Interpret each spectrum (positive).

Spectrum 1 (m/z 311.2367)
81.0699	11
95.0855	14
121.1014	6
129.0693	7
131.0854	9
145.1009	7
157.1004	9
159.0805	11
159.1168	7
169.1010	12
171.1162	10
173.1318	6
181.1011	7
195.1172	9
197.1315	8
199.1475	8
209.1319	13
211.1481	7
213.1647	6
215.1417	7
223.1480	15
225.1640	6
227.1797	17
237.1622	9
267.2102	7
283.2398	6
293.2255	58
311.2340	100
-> No confident match or formula. tR 7.4 min.

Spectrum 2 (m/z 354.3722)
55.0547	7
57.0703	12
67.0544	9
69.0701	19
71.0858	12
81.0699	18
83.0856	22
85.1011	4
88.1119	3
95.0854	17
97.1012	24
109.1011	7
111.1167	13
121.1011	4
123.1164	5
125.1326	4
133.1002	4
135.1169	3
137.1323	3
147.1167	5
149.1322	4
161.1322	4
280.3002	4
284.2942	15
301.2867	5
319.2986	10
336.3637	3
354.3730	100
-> C23H48NO+ fits the precursor and fragments; [M+H]+ of C23H47NO. Structure not assigned. tR 8.0 min.
Peak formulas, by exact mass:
  m/z 55.0547 C4H7+
  m/z 57.0703 C4H9+
  m/z 67.0544 C5H7+
  m/z 69.0701 C5H9+
  m/z 71.0858 C5H11+
  m/z 81.0699 C6H9+
  m/z 83.0856 C6H11+
  m/z 85.1011 C6H13+
  m/z 88.1119 C5H14N+
  m/z 95.0854 C7H11+
  m/z 97.1012 C7H13+
  m/z 109.1011 C8H13+
  m/z 111.1167 C8H15+
  m/z 121.1011 C9H13+
  m/z 123.1164 C9H15+
  m/z 125.1326 C9H17+
  m/z 135.1169 C10H15+
  m/z 137.1323 C10H17+
  m/z 149.1322 C11H17+
  m/z 280.3002 C19H38N+
  m/z 284.2942 C18H38NO+
  m/z 354.3730 precursor

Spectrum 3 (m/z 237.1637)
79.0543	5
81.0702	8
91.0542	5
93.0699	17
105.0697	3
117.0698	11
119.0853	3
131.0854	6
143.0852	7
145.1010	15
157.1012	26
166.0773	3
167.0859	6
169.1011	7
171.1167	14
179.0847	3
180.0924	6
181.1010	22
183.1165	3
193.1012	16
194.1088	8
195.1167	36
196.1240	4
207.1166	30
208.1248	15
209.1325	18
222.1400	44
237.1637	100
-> The ion is C18H21+. Estimated probability 1.00. tR 7.5 min.
Peak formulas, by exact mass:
  m/z 79.0543 C6H7+
  m/z 81.0702 C6H9+
  m/z 91.0542 C7H7+
  m/z 93.0699 C7H9+
  m/z 105.0697 C8H9+
  m/z 117.0698 C9H9+
  m/z 119.0853 C9H11+
  m/z 131.0854 C10H11+
  m/z 143.0852 C11H11+
  m/z 145.1010 C11H13+
  m/z 157.1012 C12H13+
  m/z 167.0859 C13H11+
  m/z 169.1011 C13H13+
  m/z 171.1167 C13H15+
  m/z 179.0847 C14H11+
  m/z 180.0924 C14H12+•
  m/z 181.1010 C14H13+
  m/z 183.1165 C14H15+
  m/z 193.1012 C15H13+
  m/z 194.1088 C15H14+•
  m/z 195.1167 C15H15+
  m/z 207.1166 C16H15+
  m/z 208.1248 C16H16+•
  m/z 209.1325 C16H17+
  m/z 222.1400 C17H18+•
  m/z 237.1637 precursor

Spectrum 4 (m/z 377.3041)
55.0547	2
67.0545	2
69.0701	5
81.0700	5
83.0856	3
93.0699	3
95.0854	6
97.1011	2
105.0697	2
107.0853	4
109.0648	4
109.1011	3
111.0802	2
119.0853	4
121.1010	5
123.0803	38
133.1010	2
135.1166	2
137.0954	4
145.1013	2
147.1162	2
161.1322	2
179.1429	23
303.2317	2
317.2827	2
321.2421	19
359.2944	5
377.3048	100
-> The ion is C24H41O3+. Estimated probability 0.99. tR 7.6 min.
Peak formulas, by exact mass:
  m/z 55.0547 C4H7+
  m/z 67.0545 C5H7+
  m/z 69.0701 C5H9+
  m/z 81.0700 C6H9+
  m/z 83.0856 C6H11+
  m/z 93.0699 C7H9+
  m/z 95.0854 C7H11+
  m/z 97.1011 C7H13+
  m/z 105.0697 C8H9+
  m/z 107.0853 C8H11+
  m/z 109.0648 C7H9O+
  m/z 109.1011 C8H13+
  m/z 111.0802 C7H11O+
  m/z 119.0853 C9H11+
  m/z 121.1010 C9H13+
  m/z 123.0803 C8H11O+
  m/z 133.1010 C10H13+
  m/z 135.1166 C10H15+
  m/z 137.0954 C9H13O+
  m/z 145.1013 C11H13+
  m/z 147.1162 C11H15+
  m/z 161.1322 C12H17+
  m/z 179.1429 C12H19O+
  m/z 303.2317 C20H31O2+
  m/z 317.2827 C22H37O+
  m/z 321.2421 C20H33O3+
  m/z 359.2944 C24H39O2+
  m/z 377.3048 precursor
Possible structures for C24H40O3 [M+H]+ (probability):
  CCCCCc1oc(C=CCCCCCCCCCCC(=O)O)c(C)c1C (in silico) 0.17
  none of these 0.83

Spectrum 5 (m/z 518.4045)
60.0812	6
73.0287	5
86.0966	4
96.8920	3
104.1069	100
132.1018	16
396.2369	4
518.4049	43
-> The ion is C28H56NO7+. Estimated probability 0.98. tR 7.4 min.
Peak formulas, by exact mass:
  m/z 60.0812 C3H10N+
  m/z 73.0287 C3H5O2+
  m/z 104.1069 C5H14NO+
  m/z 132.1018 C6H14NO2+
  m/z 518.4049 precursor

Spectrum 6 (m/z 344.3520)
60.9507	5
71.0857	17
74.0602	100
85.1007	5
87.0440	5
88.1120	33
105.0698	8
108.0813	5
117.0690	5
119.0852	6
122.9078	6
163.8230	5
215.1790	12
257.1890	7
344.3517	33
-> Likely formula C21H45NO2 ([M+H]+, ion C21H46NO2+). Estimated probability 0.93. tR 7.8 min.
Peak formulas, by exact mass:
  m/z 71.0857 C5H11+
  m/z 74.0602 C3H8NO+
  m/z 85.1007 C6H13+
  m/z 87.0440 C4H7O2+
  m/z 88.1120 C5H14N+
  m/z 344.3517 precursor

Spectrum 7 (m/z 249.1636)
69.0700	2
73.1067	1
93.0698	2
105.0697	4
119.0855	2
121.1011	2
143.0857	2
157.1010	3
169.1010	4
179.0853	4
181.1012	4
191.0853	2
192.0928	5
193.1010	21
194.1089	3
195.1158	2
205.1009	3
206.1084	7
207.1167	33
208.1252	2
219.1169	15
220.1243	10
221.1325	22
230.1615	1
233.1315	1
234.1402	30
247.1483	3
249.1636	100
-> The ion is C19H21+. Estimated probability 0.99. tR 7.5 min.
Peak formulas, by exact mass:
  m/z 69.0700 C5H9+
  m/z 93.0698 C7H9+
  m/z 105.0697 C8H9+
  m/z 119.0855 C9H11+
  m/z 121.1011 C9H13+
  m/z 143.0857 C11H11+
  m/z 157.1010 C12H13+
  m/z 169.1010 C13H13+
  m/z 179.0853 C14H11+
  m/z 181.1012 C14H13+
  m/z 191.0853 C15H11+
  m/z 192.0928 C15H12+•
  m/z 193.1010 C15H13+
  m/z 195.1158 C15H15+
  m/z 205.1009 C16H13+
  m/z 206.1084 C16H14+•
  m/z 207.1167 C16H15+
  m/z 219.1169 C17H15+
  m/z 220.1243 C17H16+•
  m/z 221.1325 C17H17+
  m/z 233.1315 C18H17+
  m/z 234.1402 C18H18+•
  m/z 249.1636 precursor

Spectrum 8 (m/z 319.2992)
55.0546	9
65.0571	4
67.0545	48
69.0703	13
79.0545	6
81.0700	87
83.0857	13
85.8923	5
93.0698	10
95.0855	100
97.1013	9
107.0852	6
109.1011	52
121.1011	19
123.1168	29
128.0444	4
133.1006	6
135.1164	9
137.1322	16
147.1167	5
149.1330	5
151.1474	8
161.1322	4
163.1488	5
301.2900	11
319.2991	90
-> The ion is C22H39O+. Estimated probability 1.00. tR 8.7 min.
Peak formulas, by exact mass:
  m/z 55.0546 C4H7+
  m/z 67.0545 C5H7+
  m/z 69.0703 C5H9+
  m/z 79.0545 C6H7+
  m/z 81.0700 C6H9+
  m/z 83.0857 C6H11+
  m/z 93.0698 C7H9+
  m/z 95.0855 C7H11+
  m/z 97.1013 C7H13+
  m/z 107.0852 C8H11+
  m/z 109.1011 C8H13+
  m/z 121.1011 C9H13+
  m/z 123.1168 C9H15+
  m/z 133.1006 C10H13+
  m/z 135.1164 C10H15+
  m/z 137.1322 C10H17+
  m/z 147.1167 C11H15+
  m/z 149.1330 C11H17+
  m/z 151.1474 C11H19+
  m/z 161.1322 C12H17+
  m/z 163.1488 C12H19+
  m/z 319.2991 precursor

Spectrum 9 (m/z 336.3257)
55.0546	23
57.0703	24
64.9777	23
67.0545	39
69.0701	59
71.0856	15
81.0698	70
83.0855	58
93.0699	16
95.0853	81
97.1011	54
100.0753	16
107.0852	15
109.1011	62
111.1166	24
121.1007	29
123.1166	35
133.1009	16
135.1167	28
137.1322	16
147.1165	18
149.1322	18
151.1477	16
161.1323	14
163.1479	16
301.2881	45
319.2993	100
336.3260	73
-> Likely formula C22H41NO ([M+H]+, ion C22H42NO+). Estimated probability 0.93. tR 8.7 min.
Peak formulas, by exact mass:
  m/z 55.0546 C4H7+
  m/z 57.0703 C4H9+
  m/z 67.0545 C5H7+
  m/z 69.0701 C5H9+
  m/z 71.0856 C5H11+
  m/z 81.0698 C6H9+
  m/z 83.0855 C6H11+
  m/z 93.0699 C7H9+
  m/z 95.0853 C7H11+
  m/z 97.1011 C7H13+
  m/z 100.0753 C5H10NO+
  m/z 107.0852 C8H11+
  m/z 109.1011 C8H13+
  m/z 111.1166 C8H15+
  m/z 121.1007 C9H13+
  m/z 123.1166 C9H15+
  m/z 133.1009 C10H13+
  m/z 135.1167 C10H15+
  m/z 137.1322 C10H17+
  m/z 147.1165 C11H15+
  m/z 149.1322 C11H17+
  m/z 151.1477 C11H19+
  m/z 161.1323 C12H17+
  m/z 163.1479 C12H19+
  m/z 301.2881 C22H37+
  m/z 319.2993 C22H39O+
  m/z 336.3260 precursor

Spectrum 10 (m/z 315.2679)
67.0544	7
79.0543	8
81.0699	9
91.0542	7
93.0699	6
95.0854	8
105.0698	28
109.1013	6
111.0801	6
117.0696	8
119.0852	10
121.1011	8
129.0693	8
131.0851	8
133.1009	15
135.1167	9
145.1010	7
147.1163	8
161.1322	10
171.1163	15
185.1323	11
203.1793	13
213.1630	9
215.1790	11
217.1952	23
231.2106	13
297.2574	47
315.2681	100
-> The ion is C22H35O+. Estimated probability 1.00. tR 7.9 min.
Peak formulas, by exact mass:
  m/z 67.0544 C5H7+
  m/z 79.0543 C6H7+
  m/z 81.0699 C6H9+
  m/z 91.0542 C7H7+
  m/z 93.0699 C7H9+
  m/z 95.0854 C7H11+
  m/z 105.0698 C8H9+
  m/z 109.1013 C8H13+
  m/z 111.0801 C7H11O+
  m/z 117.0696 C9H9+
  m/z 119.0852 C9H11+
  m/z 121.1011 C9H13+
  m/z 129.0693 C10H9+
  m/z 131.0851 C10H11+
  m/z 133.1009 C10H13+
  m/z 135.1167 C10H15+
  m/z 145.1010 C11H13+
  m/z 147.1163 C11H15+
  m/z 161.1322 C12H17+
  m/z 171.1163 C13H15+
  m/z 185.1323 C14H17+
  m/z 203.1793 C15H23+
  m/z 213.1630 C16H21+
  m/z 215.1790 C16H23+
  m/z 217.1952 C16H25+
  m/z 231.2106 C17H27+
  m/z 297.2574 C22H33+
  m/z 315.2681 precursor

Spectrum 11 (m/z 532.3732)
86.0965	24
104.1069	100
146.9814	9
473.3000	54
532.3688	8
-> Lipid LPC O-18:0 (C26H56NO6P, [M+Na]+), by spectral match. tR 7.2 min.
Peak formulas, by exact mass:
  m/z 86.0965 C5H12N+
  m/z 104.1069 C5H14NO+
  m/z 146.9814 C2H5NaO4P+
  m/z 473.3000 C23H47NaO6P+
  m/z 532.3688 precursor

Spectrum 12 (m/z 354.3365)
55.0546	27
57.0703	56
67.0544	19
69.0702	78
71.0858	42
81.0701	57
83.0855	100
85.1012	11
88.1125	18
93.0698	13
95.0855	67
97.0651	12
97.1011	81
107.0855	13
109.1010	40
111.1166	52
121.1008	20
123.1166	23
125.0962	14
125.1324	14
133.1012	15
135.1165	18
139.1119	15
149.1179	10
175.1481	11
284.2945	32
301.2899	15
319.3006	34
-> The ion is C22H44NO2+. Estimated probability 1.00. tR 8.0 min.
Peak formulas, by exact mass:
  m/z 55.0546 C4H7+
  m/z 57.0703 C4H9+
  m/z 67.0544 C5H7+
  m/z 69.0702 C5H9+
  m/z 71.0858 C5H11+
  m/z 81.0701 C6H9+
  m/z 83.0855 C6H11+
  m/z 85.1012 C6H13+
  m/z 88.1125 C5H14N+
  m/z 93.0698 C7H9+
  m/z 95.0855 C7H11+
  m/z 97.0651 C6H9O+
  m/z 97.1011 C7H13+
  m/z 107.0855 C8H11+
  m/z 109.1010 C8H13+
  m/z 111.1166 C8H15+
  m/z 121.1008 C9H13+
  m/z 123.1166 C9H15+
  m/z 125.0962 C8H13O+
  m/z 125.1324 C9H17+
  m/z 133.1012 C10H13+
  m/z 135.1165 C10H15+
  m/z 139.1119 C9H15O+
  m/z 175.1481 C13H19+
  m/z 284.2945 C18H38NO+

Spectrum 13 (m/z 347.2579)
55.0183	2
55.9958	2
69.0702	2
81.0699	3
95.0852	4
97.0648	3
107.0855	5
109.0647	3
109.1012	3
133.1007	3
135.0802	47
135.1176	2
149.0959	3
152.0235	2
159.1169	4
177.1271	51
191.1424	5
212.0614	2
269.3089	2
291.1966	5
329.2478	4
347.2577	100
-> The ion is C22H35O3+. Estimated probability 0.99. tR 7.8 min.
Peak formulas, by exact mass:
  m/z 69.0702 C5H9+
  m/z 81.0699 C6H9+
  m/z 95.0852 C7H11+
  m/z 97.0648 C6H9O+
  m/z 107.0855 C8H11+
  m/z 109.0647 C7H9O+
  m/z 109.1012 C8H13+
  m/z 133.1007 C10H13+
  m/z 135.0802 C9H11O+
  m/z 135.1176 C10H15+
  m/z 149.0959 C10H13O+
  m/z 159.1169 C12H15+
  m/z 177.1271 C12H17O+
  m/z 191.1424 C13H19O+
  m/z 329.2478 C22H33O2+
  m/z 347.2577 precursor

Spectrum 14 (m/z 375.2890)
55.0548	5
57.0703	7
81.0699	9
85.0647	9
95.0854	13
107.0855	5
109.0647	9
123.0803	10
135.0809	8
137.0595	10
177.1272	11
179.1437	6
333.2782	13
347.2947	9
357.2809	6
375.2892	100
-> The ion is C24H39O3+. Estimated probability 0.91. tR 8.1 min.
Peak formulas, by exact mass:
  m/z 55.0548 C4H7+
  m/z 57.0703 C4H9+
  m/z 81.0699 C6H9+
  m/z 85.0647 C5H9O+
  m/z 95.0854 C7H11+
  m/z 107.0855 C8H11+
  m/z 109.0647 C7H9O+
  m/z 123.0803 C8H11O+
  m/z 135.0809 C9H11O+
  m/z 137.0595 C8H9O2+
  m/z 177.1272 C12H17O+
  m/z 179.1437 C12H19O+
  m/z 333.2782 C22H37O2+
  m/z 347.2947 C23H39O2+
  m/z 375.2892 precursor

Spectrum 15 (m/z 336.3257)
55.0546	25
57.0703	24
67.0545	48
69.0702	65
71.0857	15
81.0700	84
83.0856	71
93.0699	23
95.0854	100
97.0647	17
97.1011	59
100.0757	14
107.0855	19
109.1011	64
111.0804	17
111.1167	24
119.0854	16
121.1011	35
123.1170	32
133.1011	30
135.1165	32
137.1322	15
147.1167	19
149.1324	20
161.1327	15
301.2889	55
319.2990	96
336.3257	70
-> Likely formula C22H41NO ([M+H]+, ion C22H42NO+). Estimated probability 0.93. tR 7.4 min.
Peak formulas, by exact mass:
  m/z 55.0546 C4H7+
  m/z 57.0703 C4H9+
  m/z 67.0545 C5H7+
  m/z 69.0702 C5H9+
  m/z 71.0857 C5H11+
  m/z 81.0700 C6H9+
  m/z 83.0856 C6H11+
  m/z 93.0699 C7H9+
  m/z 95.0854 C7H11+
  m/z 97.0647 C6H9O+
  m/z 97.1011 C7H13+
  m/z 100.0757 C5H10NO+
  m/z 107.0855 C8H11+
  m/z 109.1011 C8H13+
  m/z 111.0804 C7H11O+
  m/z 111.1167 C8H15+
  m/z 119.0854 C9H11+
  m/z 121.1011 C9H13+
  m/z 123.1170 C9H15+
  m/z 133.1011 C10H13+
  m/z 135.1165 C10H15+
  m/z 137.1322 C10H17+
  m/z 147.1167 C11H15+
  m/z 149.1324 C11H17+
  m/z 161.1327 C12H17+
  m/z 301.2889 C22H37+
  m/z 319.2990 C22H39O+
  m/z 336.3257 precursor

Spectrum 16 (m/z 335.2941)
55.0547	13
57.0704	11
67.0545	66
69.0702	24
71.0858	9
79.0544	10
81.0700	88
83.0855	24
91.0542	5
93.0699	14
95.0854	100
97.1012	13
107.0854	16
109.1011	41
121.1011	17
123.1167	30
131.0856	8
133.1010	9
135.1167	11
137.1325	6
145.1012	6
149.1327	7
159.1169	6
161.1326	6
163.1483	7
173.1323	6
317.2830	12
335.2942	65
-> The ion is C22H39O2+. Class: Fatty Acyls. Estimated probability 1.00. tR 7.6 min.
Peak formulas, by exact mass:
  m/z 55.0547 C4H7+
  m/z 57.0704 C4H9+
  m/z 67.0545 C5H7+
  m/z 69.0702 C5H9+
  m/z 71.0858 C5H11+
  m/z 79.0544 C6H7+
  m/z 81.0700 C6H9+
  m/z 83.0855 C6H11+
  m/z 91.0542 C7H7+
  m/z 93.0699 C7H9+
  m/z 95.0854 C7H11+
  m/z 97.1012 C7H13+
  m/z 107.0854 C8H11+
  m/z 109.1011 C8H13+
  m/z 121.1011 C9H13+
  m/z 123.1167 C9H15+
  m/z 131.0856 C10H11+
  m/z 133.1010 C10H13+
  m/z 135.1167 C10H15+
  m/z 137.1325 C10H17+
  m/z 145.1012 C11H13+
  m/z 149.1327 C11H17+
  m/z 159.1169 C12H15+
  m/z 161.1326 C12H17+
  m/z 163.1483 C12H19+
  m/z 173.1323 C13H17+
  m/z 317.2830 C22H37O+
  m/z 335.2942 precursor

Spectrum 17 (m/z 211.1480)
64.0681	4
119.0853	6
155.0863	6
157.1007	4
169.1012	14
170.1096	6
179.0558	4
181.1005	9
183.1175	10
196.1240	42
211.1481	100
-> The ion is C16H19+. Estimated probability 1.00. tR 7.9 min.
Peak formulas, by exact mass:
  m/z 119.0853 C9H11+
  m/z 155.0863 C12H11+
  m/z 157.1007 C12H13+
  m/z 169.1012 C13H13+
  m/z 170.1096 C13H14+•
  m/z 181.1005 C14H13+
  m/z 183.1175 C14H15+
  m/z 196.1240 C15H16+•
  m/z 211.1481 precursor

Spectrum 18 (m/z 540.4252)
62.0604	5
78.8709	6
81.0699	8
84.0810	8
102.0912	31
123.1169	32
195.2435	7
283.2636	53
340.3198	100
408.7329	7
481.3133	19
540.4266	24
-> The ion is C31H58NO6+. Estimated probability 0.99. tR 7.4 min.
Peak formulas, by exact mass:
  m/z 62.0604 C2H8NO+
  m/z 81.0699 C6H9+
  m/z 84.0810 C5H10N+
  m/z 102.0912 C5H12NO+
  m/z 123.1169 C9H15+
  m/z 283.2636 C18H35O2+
  m/z 340.3198 C21H42NO2+
  m/z 540.4266 precursor

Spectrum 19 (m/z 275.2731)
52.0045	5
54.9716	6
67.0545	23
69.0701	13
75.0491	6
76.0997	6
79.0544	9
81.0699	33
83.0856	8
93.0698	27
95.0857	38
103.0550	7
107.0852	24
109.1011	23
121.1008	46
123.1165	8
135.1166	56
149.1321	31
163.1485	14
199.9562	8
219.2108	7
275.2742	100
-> The ion is C20H35+. Estimated probability 1.00. tR 8.5 min.
Peak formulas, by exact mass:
  m/z 67.0545 C5H7+
  m/z 69.0701 C5H9+
  m/z 79.0544 C6H7+
  m/z 81.0699 C6H9+
  m/z 83.0856 C6H11+
  m/z 93.0698 C7H9+
  m/z 95.0857 C7H11+
  m/z 107.0852 C8H11+
  m/z 109.1011 C8H13+
  m/z 121.1008 C9H13+
  m/z 123.1165 C9H15+
  m/z 135.1166 C10H15+
  m/z 149.1321 C11H17+
  m/z 163.1485 C12H19+
  m/z 219.2108 C16H27+
  m/z 275.2742 precursor

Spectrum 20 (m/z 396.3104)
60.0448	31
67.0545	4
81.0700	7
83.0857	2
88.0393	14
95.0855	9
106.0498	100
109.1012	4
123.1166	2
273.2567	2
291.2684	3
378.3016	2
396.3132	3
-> The ion is C23H42NO4+. Class: Carboxylic acids and derivatives. Estimated probability 1.00. tR 7.4 min.
Peak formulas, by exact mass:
  m/z 60.0448 C2H6NO+
  m/z 67.0545 C5H7+
  m/z 81.0700 C6H9+
  m/z 88.0393 C3H6NO2+
  m/z 95.0855 C7H11+
  m/z 106.0498 C3H8NO3+
  m/z 396.3132 precursor

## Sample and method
Source given for the study: environmental samples
Mass spectrometer: Q Exactive
Study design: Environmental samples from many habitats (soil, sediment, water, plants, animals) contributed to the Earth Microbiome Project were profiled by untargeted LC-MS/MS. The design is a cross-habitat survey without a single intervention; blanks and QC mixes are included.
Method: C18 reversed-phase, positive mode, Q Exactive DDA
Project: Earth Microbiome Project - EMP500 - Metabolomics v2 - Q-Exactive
